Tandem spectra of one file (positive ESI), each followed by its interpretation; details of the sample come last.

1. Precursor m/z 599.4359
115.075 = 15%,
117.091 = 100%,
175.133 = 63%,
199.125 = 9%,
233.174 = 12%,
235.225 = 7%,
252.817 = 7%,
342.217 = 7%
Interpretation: [M+H]+ of C30H62O11: PPG (10), CC(O)COC(C)COC(C)COC(C)COC(C)COC(C)COC(C)COC(C)COC(C)COC(C)CO, or an isomer much like it. Observed at 129 s. CE 23.
Possible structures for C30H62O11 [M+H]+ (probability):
  PPG (10), CC(O)COC(C)COC(C)COC(C)COC(C)COC(C)COC(C)COC(C)COC(C)COC(C)CO 49%
  CC(O)COC(C)COC(C)COC(C)COC(C)COCC(C)OCC(C)OCC(C)OCC(C)OCC(C)O 9%
  other 42%
Peaks:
  233.174 = C12H25O4+
  175.133 = C9H19O3+
  117.091 = C6H13O2+
  115.075 = C6H11O2+

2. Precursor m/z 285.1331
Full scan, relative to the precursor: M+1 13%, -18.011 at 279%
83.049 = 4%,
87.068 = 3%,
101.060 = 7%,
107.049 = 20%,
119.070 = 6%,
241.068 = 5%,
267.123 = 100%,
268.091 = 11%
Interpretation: Ion formula C14H21O6+; adduct and structure open. Observed at 141 s. CE 23.
Peaks:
  267.123 = C14H19O5+ (H2O lost)
  119.070 = C5H11O3+
  107.049 = C7H7O+
  101.060 = C5H9O2+
  83.049 = C5H7O+

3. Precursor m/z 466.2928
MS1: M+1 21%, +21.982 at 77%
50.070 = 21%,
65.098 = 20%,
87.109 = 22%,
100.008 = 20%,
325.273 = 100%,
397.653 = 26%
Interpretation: LPE 17:1, C22H44NO7P, [M+H]+; lysophosphatidylethanolamine by its class-specific fragments. Observed at 269 s. CE 23.
Peaks:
  325.273 = C20H37O3+

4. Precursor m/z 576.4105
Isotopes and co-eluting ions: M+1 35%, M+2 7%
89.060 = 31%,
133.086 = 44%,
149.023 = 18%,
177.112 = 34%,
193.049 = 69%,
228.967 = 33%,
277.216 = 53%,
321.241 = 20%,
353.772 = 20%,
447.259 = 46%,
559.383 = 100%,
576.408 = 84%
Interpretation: C30H58NO9+; most likely C30H54O9 as [M+NH4]+. No structure assigned. Likely class: Benzene and substituted derivatives. Observed at 192 s. CE 23.
Possible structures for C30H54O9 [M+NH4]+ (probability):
  Anapoe-X-114, CC(C)(C)CC(C)(C)c1ccc(OCCOCCOCCOCCOCCOCCOCCOCCO)cc1 48%
  CCCCCCCCc1ccc(OCCOCCOCCOCCOCCOCCOCCOCCO)cc1 4%
  other 48%
Peaks:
  576.408 = C30H58NO9+ (precursor)
  559.383 = C30H55O9+ (NH3 lost)
  447.259 = C22H39O9+
  277.216 = C18H29O2+
  193.049 = C10H9O4+
  177.112 = C8H17O4+
  149.023 = C8H5O3+
  133.086 = C6H13O3+
  89.060 = C4H9O2+

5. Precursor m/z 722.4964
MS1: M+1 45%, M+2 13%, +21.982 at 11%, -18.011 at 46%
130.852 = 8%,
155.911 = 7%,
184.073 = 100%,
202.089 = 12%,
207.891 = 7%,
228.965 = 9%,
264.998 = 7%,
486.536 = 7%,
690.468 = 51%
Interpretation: Ion formula C37H73NO10P+; adduct and structure open. Observed at 324 s. CE 23.
Peaks:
  184.073 = C5H15NO4P+

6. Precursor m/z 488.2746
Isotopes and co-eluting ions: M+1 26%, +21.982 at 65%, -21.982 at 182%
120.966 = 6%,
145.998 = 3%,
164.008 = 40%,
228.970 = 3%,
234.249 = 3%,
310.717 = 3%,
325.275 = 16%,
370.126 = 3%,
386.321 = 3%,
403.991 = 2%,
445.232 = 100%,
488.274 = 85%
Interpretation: C22H44NNaO7P+; most likely C22H44NO7P as [M+Na]+. No structure assigned. Observed at 259 s. CE 23.
Peaks:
  488.274 = C22H44NNaO7P+ (precursor)
  445.232 = C20H39NaO7P+ (C2H5N lost)
  164.008 = C2H8NNaO4P+

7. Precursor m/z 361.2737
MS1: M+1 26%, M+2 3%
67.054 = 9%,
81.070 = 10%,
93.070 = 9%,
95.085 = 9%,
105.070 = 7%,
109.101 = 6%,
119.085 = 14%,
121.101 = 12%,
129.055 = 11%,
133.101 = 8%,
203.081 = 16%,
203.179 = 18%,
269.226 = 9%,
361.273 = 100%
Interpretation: Ion formula C23H37O3+; adduct and structure open. Observed at 252 s. CE 23.
Peaks:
  361.273 = C23H37O3+ (precursor)
  269.226 = C20H29+ (C3H8O3 lost)
  203.179 = C15H23+
  133.101 = C10H13+
  129.055 = C6H9O3+
  121.101 = C9H13+
  119.085 = C9H11+
  109.101 = C8H13+
  105.070 = C8H9+
  95.085 = C7H11+
  93.070 = C7H9+
  81.070 = C6H9+
  67.054 = C5H7+

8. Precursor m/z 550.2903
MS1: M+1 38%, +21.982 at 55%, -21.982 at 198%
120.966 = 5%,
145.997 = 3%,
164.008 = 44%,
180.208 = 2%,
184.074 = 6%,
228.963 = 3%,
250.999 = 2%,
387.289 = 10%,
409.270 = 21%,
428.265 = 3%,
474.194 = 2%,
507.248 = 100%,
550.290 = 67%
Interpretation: Ion formula C27H46NNaO7P+; adduct and structure open. Observed at 259 s. CE 23.
Peaks:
  550.290 = C27H46NNaO7P+ (precursor)
  507.248 = C25H41NaO7P+ (C2H5N lost)
  409.270 = C25H38NaO3+
  387.289 = C25H39O3+
  164.008 = C2H8NNaO4P+

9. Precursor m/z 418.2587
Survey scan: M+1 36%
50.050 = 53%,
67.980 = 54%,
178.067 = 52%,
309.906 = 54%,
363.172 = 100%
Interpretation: Not annotated. Observed at 304 s. CE 23.

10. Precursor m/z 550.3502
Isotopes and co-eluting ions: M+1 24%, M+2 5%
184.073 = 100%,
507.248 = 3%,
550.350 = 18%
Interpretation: Ion formula C27H53NO8P+; adduct and structure open. Likely class: Glycerophospholipids. Observed at 283 s. CE 23.
Possible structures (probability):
  CCCCCCCCC=CCCCCCCCC(=O)OCC(COP(=O)(O)OCC[N+](C)(C)C)OC=O as [M+H]+ 10%
  CCCCCCCCC=CCCCCCCCC(=O)OC(COC=O)COP(=O)(O)OCC[N+](C)(C)C as [M]+ 7%
  other 83%
Peaks:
  550.350 = C27H53NO8P+ (precursor)
  184.073 = C5H15NO4P+

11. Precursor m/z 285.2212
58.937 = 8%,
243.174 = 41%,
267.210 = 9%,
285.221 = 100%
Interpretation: Ion formula C20H29O+; adduct and structure open. Observed at 288 s. CE 23.
Peaks:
  285.221 = C20H29O+ (precursor)
  267.210 = C20H27+ (H2O lost)
  243.174 = C17H23O+ (C3H6 lost)

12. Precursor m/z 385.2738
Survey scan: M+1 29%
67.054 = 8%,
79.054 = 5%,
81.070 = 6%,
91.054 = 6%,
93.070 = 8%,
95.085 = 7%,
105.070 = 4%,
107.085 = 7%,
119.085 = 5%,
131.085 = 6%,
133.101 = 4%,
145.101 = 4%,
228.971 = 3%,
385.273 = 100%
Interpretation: Ion formula C25H37O3+; adduct and structure open. Observed at 252 s. CE 23.
Peaks:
  385.273 = C25H37O3+ (precursor)
  145.101 = C11H13+
  133.101 = C10H13+
  131.085 = C10H11+
  119.085 = C9H11+
  107.085 = C8H11+
  105.070 = C8H9+
  95.085 = C7H11+
  93.070 = C7H9+
  91.054 = C7H7+
  81.070 = C6H9+
  79.054 = C6H7+
  67.054 = C5H7+

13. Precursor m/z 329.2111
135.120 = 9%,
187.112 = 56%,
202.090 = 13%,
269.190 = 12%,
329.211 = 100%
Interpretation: C21H29O3+; most likely C21H28O3 as [M+H]+. No structure assigned. Likely class: Prenol lipids. Observed at 238 s. CE 23.
Possible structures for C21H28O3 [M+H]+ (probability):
  methyl 7-oxodehydroabietate, COC(=O)C1(C)CCCC2(C)c3ccc(C(C)C)cc3C(=O)CC12 36%
  COC(=O)C1(C)CCCC2(C)c3cc(O)c(C(C)C)cc3C=CC12 13%
  C=C(C)c1cc(O)cc2c1CCC1C(C)(C(=O)OC)CCCC21C 6%
  other 45%
Peaks:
  329.211 = C21H29O3+ (precursor)
  269.190 = C19H25O+ (C2H4O2 lost)
  187.112 = C13H15O+

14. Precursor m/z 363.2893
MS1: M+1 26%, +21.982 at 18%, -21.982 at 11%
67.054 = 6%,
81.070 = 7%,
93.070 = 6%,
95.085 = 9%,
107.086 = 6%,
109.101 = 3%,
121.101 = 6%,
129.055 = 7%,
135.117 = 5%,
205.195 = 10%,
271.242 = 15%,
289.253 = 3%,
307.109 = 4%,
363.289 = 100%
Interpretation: Best ion formula, uncertain: C23H39O3+. Observed at 273 s. CE 23.
Peaks:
  363.289 = C23H39O3+ (precursor)
  289.253 = C20H33O+ (C3H6O2 lost)
  271.242 = C20H31+ (C3H8O3 lost)
  205.195 = C15H25+
  135.117 = C10H15+
  129.055 = C6H9O3+
  121.101 = C9H13+
  109.101 = C8H13+
  107.086 = C8H11+
  95.085 = C7H11+
  93.070 = C7H9+
  81.070 = C6H9+
  67.054 = C5H7+

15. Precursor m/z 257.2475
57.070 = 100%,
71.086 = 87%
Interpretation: Ion formula C16H33O2+; adduct and structure open. Observed at 310 s. CE 23.
Possible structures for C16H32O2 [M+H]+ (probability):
  Butyl laurate, CCCCCCCCCCCC(=O)OCCCC 16%
  Methyl pentadecanoate, CCCCCCCCCCCCCCC(=O)OC 12%
  Palmitic acid, CCCCCCCCCCCCCCCC(=O)O 7%
  Tetradecyl acetate, CCCCCCCCCCCCCCOC(C)=O 5%
  other 60%
Peaks:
  71.086 = C5H11+
  57.070 = C4H9+

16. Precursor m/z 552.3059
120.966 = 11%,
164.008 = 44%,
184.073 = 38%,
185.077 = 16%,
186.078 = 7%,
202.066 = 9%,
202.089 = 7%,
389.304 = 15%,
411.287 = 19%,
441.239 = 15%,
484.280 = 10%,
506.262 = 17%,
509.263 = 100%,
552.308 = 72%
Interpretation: Ion formula C27H48NNaO7P+; adduct and structure open. Observed at 285 s. CE 23.
Peaks:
  552.308 = C27H48NNaO7P+ (precursor)
  509.263 = C25H43NaO7P+ (C2H5N lost)
  484.280 = C23H44NNaO6P+ (C4H4O lost)
  441.239 = C23H38O6P+
  389.304 = C25H41O3+
  202.066 = C15H8N+
  164.008 = C2H8NNaO4P+

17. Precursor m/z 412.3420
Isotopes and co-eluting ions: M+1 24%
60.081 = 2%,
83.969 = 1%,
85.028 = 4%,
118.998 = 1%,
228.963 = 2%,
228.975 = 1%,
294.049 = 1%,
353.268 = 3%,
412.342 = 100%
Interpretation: CAR 17:1, C24H45NO4, [M+H]+; acylcarnitine by its class-specific fragments. The chain is known only by its carbons and double bonds. Observed at 255 s. CE 23.
Peaks:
  412.342 = C24H46NO4+ (precursor)
  353.268 = C21H37O4+ (C3H9N lost)
  85.028 = C4H5O2+
  60.081 = C3H10N+

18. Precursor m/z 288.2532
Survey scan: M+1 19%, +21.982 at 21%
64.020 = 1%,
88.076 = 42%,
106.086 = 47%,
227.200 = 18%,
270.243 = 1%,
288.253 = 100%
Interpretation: [M+H]+ of C16H33NO3: Lauryl diethanolamide, CCCCCCCCCCCC(=O)N(CCO)CCO, or an isomer much like it. Observed at 165 s. CE 23.
Possible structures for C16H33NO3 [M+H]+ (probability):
  Lauryl diethanolamide, CCCCCCCCCCCC(=O)N(CCO)CCO 16%
  other 84%
Peaks:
  288.253 = C16H34NO3+ (precursor)
  227.200 = C14H27O2+ (C2H7NO lost)
  106.086 = C4H12NO2+
  88.076 = C4H10NO+

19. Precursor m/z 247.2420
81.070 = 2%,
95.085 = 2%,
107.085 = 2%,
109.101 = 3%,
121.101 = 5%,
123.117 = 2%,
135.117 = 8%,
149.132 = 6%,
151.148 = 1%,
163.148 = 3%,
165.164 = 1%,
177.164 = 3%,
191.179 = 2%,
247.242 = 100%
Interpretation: Ion formula C18H31+; adduct and structure open. Observed at 312 s. CE 23.
Peaks:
  247.242 = C18H31+ (precursor)
  191.179 = C14H23+ (C4H8 lost)
  177.164 = C13H21+ (C5H10 lost)
  165.164 = C12H21+ (C6H10 lost)
  163.148 = C12H19+ (C6H12 lost)
  151.148 = C11H19+ (C7H12 lost)
  149.132 = C11H17+ (C7H14 lost)
  135.117 = C10H15+
  123.117 = C9H15+
  121.101 = C9H13+
  109.101 = C8H13+
  107.085 = C8H11+
  95.085 = C7H11+
  81.070 = C6H9+

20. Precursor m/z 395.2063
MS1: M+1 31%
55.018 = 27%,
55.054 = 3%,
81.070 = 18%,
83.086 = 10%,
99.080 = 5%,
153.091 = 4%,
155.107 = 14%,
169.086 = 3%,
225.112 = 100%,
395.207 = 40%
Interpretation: Best ion formula, uncertain: C21H31O7+. Observed at 150 s. CE 23.
Peaks:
  395.207 = C21H31O7+ (precursor)
  225.112 = C12H17O4+
  155.107 = C9H15O2+
  153.091 = C9H13O2+
  99.080 = C6H11O+
  83.086 = C6H11+
  81.070 = C6H9+
  55.018 = C3H3O+

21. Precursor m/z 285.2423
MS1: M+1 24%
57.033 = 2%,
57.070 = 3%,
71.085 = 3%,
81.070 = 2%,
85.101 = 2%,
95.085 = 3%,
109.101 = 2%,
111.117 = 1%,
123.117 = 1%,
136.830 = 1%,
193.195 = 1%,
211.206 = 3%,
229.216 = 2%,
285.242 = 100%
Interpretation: Ion formula C17H33O3+; adduct and structure open. Observed at 271 s. CE 23.
Peaks:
  285.242 = C17H33O3+ (precursor)
  229.216 = C14H29O2+ (C3H4O lost)
  211.206 = C14H27O+ (C3H6O2 lost)
  193.195 = C14H25+ (C3H8O3 lost)
  123.117 = C9H15+
  111.117 = C8H15+
  109.101 = C8H13+
  95.085 = C7H11+
  85.101 = C6H13+
  81.070 = C6H9+
  71.085 = C5H11+
  57.070 = C4H9+
  57.033 = C3H5O+

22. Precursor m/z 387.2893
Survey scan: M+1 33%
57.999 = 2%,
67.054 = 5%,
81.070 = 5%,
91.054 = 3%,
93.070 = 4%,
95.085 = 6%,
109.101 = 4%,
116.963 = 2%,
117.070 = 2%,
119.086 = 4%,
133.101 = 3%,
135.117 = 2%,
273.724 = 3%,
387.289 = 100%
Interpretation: Ion formula C25H39O3+; adduct and structure open. Observed at 259 s. CE 23.
Peaks:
  387.289 = C25H39O3+ (precursor)
  135.117 = C10H15+
  133.101 = C10H13+
  119.086 = C9H11+
  117.070 = C9H9+
  109.101 = C8H13+
  95.085 = C7H11+
  93.070 = C7H9+
  91.054 = C7H7+
  81.070 = C6H9+
  67.054 = C5H7+

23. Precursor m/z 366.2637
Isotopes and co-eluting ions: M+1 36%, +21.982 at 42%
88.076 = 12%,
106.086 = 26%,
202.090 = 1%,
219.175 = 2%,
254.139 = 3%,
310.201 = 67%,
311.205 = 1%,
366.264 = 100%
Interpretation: C21H36NO4+; most likely C21H35NO4 as [M+H]+. No structure assigned. Observed at 115 s. CE 23.
Possible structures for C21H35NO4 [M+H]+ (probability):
  CC(C)(C)c1cc(CCC(=O)N(CCO)CCO)cc(C(C)(C)C)c1O 46%
  other 54%
Peaks:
  366.264 = C21H36NO4+ (precursor)
  310.201 = C17H28NO4+ (C4H8 lost)
  106.086 = C4H12NO2+
  88.076 = C4H10NO+

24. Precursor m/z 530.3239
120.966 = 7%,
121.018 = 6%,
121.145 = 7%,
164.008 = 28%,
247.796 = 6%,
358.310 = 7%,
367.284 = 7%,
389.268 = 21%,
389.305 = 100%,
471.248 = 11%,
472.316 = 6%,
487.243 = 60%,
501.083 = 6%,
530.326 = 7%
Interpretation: Ion formula C27H49NO7P+; adduct and structure open. Observed at 281 s. CE 23.
Peaks:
  530.326 = C27H49NO7P+ (precursor)
  389.305 = C25H41O3+
  389.268 = C24H37O4+
  367.284 = C22H39O4+
  358.310 = C24H40NO+

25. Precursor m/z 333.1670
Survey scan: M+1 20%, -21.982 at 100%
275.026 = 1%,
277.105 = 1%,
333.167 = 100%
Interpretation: Ion formula C17H26NaO5+; adduct and structure open. This ion alone may not settle the call. Observed at 116 s. CE 23.
Peaks:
  333.167 = C17H26NaO5+ (precursor)
  277.105 = C13H18NaO5+ (C4H8 lost)

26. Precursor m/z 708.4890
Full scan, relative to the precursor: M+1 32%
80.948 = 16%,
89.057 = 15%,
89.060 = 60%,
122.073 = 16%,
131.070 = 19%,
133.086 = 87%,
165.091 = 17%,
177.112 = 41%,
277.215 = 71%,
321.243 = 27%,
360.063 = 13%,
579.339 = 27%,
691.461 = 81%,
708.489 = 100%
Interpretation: C36H70NO12+; most likely C36H66O12 as [M+NH4]+. No structure assigned. Observed at 184 s. CE 23.
Possible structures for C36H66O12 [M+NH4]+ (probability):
  CCCCCCCCc1ccc(OCCOCCOCCOCCOCCOCCOCCOCCOCCOCCOCCO)cc1 42%
  Octoxynol-11, CC(C)(C)CC(C)(C)c1ccc(OCCOCCOCCOCCOCCOCCOCCOCCOCCOCCOCCO)cc1 36%
  other 22%
Peaks:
  708.489 = C36H70NO12+ (precursor)
  691.461 = C36H67O12+ (NH3 lost)
  579.339 = C28H51O12+
  321.243 = C20H33O3+
  277.215 = C18H29O2+
  177.112 = C8H17O4+
  165.091 = C10H13O2+
  133.086 = C6H13O3+
  131.070 = C6H11O3+
  122.073 = C8H10O+•
  89.060 = C4H9O2+

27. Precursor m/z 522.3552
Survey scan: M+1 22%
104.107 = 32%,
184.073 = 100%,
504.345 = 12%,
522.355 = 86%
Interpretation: [M+H]+ of LPC 18:1, C26H52NO7P (rule-based lipid annotation). Observed at 289 s. CE 23.
Peaks:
  522.355 = C26H53NO7P+ (precursor)
  504.345 = C26H51NO6P+ (H2O lost)
  184.073 = C5H15NO4P+
  104.107 = C5H14NO+

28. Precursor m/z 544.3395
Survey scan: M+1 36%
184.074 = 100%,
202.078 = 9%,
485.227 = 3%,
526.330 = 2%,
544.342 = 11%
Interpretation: Ion formula C28H51NO7P+; adduct and structure open. Likely class: Glycerophospholipids. Observed at 250 s. CE 23.
Peaks:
  544.342 = C28H51NO7P+ (precursor)
  184.074 = C5H15NO4P+

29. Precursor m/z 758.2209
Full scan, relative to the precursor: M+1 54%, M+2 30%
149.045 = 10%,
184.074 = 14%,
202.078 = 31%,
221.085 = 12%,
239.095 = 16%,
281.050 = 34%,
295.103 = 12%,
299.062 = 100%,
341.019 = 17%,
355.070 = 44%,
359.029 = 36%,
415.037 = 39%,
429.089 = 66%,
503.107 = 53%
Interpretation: Unknown. Observed at 328 s. CE 23.

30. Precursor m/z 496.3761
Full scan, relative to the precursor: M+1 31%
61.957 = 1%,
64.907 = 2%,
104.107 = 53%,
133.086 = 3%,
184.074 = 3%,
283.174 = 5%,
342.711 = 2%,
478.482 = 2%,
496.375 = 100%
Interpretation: C25H55NO6P+; most likely C25H54NO6P as [M+H]+. No structure assigned. Observed at 313 s. CE 23.
Possible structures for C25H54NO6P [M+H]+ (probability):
  1-O-Hexadecyl-2-O-methyl-rac-glycero-3-phosphocholine, CCCCCCCCCCCCCCCCOCC(COP(=O)([O-])OCC[N+](C)(C)C)OC 10%
  1-O-hexadecyl-2-C-methyl-3-phosphatidylcholine, CCCCCCCCCCCCCCCCOCC(C)(O)COP(=O)([O-])OCC[N+](C)(C)C 6%
  other 84%
Peaks:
  496.375 = C25H55NO6P+ (precursor)
  184.074 = C5H15NO4P+
  104.107 = C5H14NO+

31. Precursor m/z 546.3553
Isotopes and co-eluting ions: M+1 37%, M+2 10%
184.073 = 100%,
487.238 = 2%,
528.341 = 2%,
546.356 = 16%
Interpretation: Ion formula C28H53NO7P+; adduct and structure open. Observed at 277 s. CE 23.
Peaks:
  546.356 = C28H53NO7P+ (precursor)
  184.073 = C5H15NO4P+

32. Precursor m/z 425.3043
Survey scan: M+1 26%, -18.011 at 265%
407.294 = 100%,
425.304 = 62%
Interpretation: Best ion formula, uncertain: C28H41O3+. Observed at 339 s. CE 23.
Peaks:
  425.304 = C28H41O3+ (precursor)
  407.294 = C28H39O2+ (H2O lost)

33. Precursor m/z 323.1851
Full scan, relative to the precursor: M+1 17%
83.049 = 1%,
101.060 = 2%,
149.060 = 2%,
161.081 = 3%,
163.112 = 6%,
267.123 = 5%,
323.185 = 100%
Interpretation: Best ion formula, uncertain: C18H27O5+. Observed at 120 s. CE 23.
Peaks:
  323.185 = C18H27O5+ (precursor)
  267.123 = C14H19O5+ (C4H8 lost)
  163.112 = C11H15O+
  161.081 = C7H13O4+
  149.060 = C9H9O2+
  101.060 = C5H9O2+
  83.049 = C5H7O+

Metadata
Sample origin: Homo sapiens
Acquired on: Thermo Orbitrap Exploris 240
Sample metadata: material: cultured fibroblast cells; time: 72 hours post infection; strain: HFF-hTERT fibroblasts; treatment: HCMV infection (TB40/E-GFP)
Data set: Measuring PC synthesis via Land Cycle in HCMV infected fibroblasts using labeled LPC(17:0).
